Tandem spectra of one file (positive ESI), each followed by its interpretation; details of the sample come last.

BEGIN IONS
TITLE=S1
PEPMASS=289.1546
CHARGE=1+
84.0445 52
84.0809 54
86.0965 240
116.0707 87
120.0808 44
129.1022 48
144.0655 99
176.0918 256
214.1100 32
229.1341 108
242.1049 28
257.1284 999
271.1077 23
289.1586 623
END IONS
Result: No annotation. tR 3.6 min.

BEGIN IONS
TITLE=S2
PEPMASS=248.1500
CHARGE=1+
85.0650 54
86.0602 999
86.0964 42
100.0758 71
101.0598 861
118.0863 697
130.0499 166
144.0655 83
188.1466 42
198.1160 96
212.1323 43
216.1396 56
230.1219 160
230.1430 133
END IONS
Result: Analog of Hopantenic acid (CC(C)(CO)C(O)C(=O)NCCCC(=O)O); mass difference +14.0157, +CH2. That gives C11H21NO5 ([M+H]+). Likely change: one more CH2 (methylated form or homolog). Treat the relationship as a lead only. tR 3.6 min.
Peaks: 85.0650 = C5H9O+ loss of C6H13NO4 | 86.0602 = C4H8NO+ loss of C7H14O4 | 100.0758 = C5H10NO+ loss of C6H12O4 | 101.0598 = C5H9O2+ loss of C6H13NO3 | 118.0863 = C5H12NO2+ loss of C6H10O3 | 130.0499 = C5H8NO3+ loss of C6H14O2 | 144.0655 = C6H10NO3+ loss of C5H12O2

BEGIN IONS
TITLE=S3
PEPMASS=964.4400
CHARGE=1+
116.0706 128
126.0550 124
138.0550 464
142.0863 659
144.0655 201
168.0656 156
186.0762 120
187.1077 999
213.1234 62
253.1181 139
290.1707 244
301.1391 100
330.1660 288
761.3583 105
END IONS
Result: Likely formula C40H65N7O20 ([M+H]+, ion C40H66N7O20+). (p = 0.91). tR 3.7 min.
Peaks: 116.0706 = C5H10NO2+ | 126.0550 = C6H8NO2+ | 138.0550 = C7H8NO2+ | 142.0863 = C7H12NO2+ | 144.0655 = C6H10NO3+ | 168.0656 = C8H10NO3+ | 186.0762 = C8H12NO4+ | 187.1077 = C8H15N2O3+ | 213.1234 = C10H17N2O3+ | 253.1181 = C12H17N2O4+ | 290.1707 = C12H24N3O5+ | 301.1391 = C13H21N2O6+

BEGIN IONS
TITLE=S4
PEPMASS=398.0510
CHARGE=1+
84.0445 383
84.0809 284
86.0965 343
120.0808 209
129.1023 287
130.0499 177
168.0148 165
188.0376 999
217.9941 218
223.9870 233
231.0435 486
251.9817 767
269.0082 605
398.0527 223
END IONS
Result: Formula C16H11F3N3O4P ([M+H]+), rings plus double bonds: 12. No structure assigned. tR 3.7 min.
Peaks: 84.0445 = C4H6NO+ | 120.0808 = C8H10N+ | 217.9941 = C3H4F3N3O3P+ loss of C13H8O | 398.0527 = precursor

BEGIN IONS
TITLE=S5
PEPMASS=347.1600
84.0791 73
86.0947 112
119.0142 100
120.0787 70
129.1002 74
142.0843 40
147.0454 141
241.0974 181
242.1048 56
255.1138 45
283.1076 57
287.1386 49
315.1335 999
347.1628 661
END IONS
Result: Unassigned. tR 3.7 min.

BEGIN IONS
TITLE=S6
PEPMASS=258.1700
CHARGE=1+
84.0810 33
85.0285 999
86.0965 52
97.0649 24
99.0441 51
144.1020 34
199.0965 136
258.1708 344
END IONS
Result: Fragments are those of a acylcarnitine. Mass fits CAR 6:1, C13H23NO4, as [M+H]+. tR 3.8 min.
Peaks: 85.0285 = C4H5O2+ loss of C9H19NO2 | 86.0965 = C5H12N+ loss of C8H12O4 | 99.0441 = C5H7O2+ loss of C8H17NO2 | 199.0965 = C10H15O4+ loss of C3H9N | 258.1708 = precursor

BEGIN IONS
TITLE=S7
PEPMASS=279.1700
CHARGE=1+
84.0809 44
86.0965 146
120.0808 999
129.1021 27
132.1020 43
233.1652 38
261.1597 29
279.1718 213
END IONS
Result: C15H22N2O3, seen as [M+H]+. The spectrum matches H-Phe-Leu-OH, CC(C)CC(NC(=O)C(N)Cc1ccccc1)C(=O)O (MSI level 2). The isomer Phenylalanylisoleucine (CCC(C)C(NC(=O)C(N)Cc1ccccc1)C(=O)O) fits about as well. tR 3.8 min.
Peaks: 84.0809 = C5H10N+ loss of C10H13NO3 | 86.0965 = C5H12N+ loss of C10H11NO3 | 120.0808 = C8H10N+ loss of C7H13NO3 | 129.1021 = C6H13N2O+ loss of C9H10O2 | 132.1020 = C6H14NO2+ loss of C9H9NO | 233.1652 = C14H21N2O+ loss of CH2O2 | 279.1718 = precursor

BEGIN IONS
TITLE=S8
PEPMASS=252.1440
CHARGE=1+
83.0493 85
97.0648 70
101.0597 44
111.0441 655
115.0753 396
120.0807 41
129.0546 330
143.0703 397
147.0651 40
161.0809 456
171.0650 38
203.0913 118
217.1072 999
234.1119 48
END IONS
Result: Likely formula C10H18O6 ([M+NH4]+, ion C10H22NO6+). (p = 0.99). tR 3.8 min.
Peaks: 83.0493 = C5H7O+ loss of C5H15NO5 | 97.0648 = C6H9O+ loss of C4H13NO5 | 101.0597 = C5H9O2+ loss of C5H13NO4 | 111.0441 = C6H7O2+ loss of C4H15NO4 | 115.0753 = C6H11O2+ loss of C4H11NO4 | 129.0546 = C6H9O3+ loss of C4H13NO3 | 143.0703 = C7H11O3+ loss of C3H11NO3 | 161.0809 = C7H13O4+ loss of C3H9NO2 | 203.0913 = C9H15O5+ loss of CH7NO | 217.1072 = C10H17O5+ loss of H2O + NH3

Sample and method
Source given for the study: environmental samples
MS platform: Q Exactive
Sample: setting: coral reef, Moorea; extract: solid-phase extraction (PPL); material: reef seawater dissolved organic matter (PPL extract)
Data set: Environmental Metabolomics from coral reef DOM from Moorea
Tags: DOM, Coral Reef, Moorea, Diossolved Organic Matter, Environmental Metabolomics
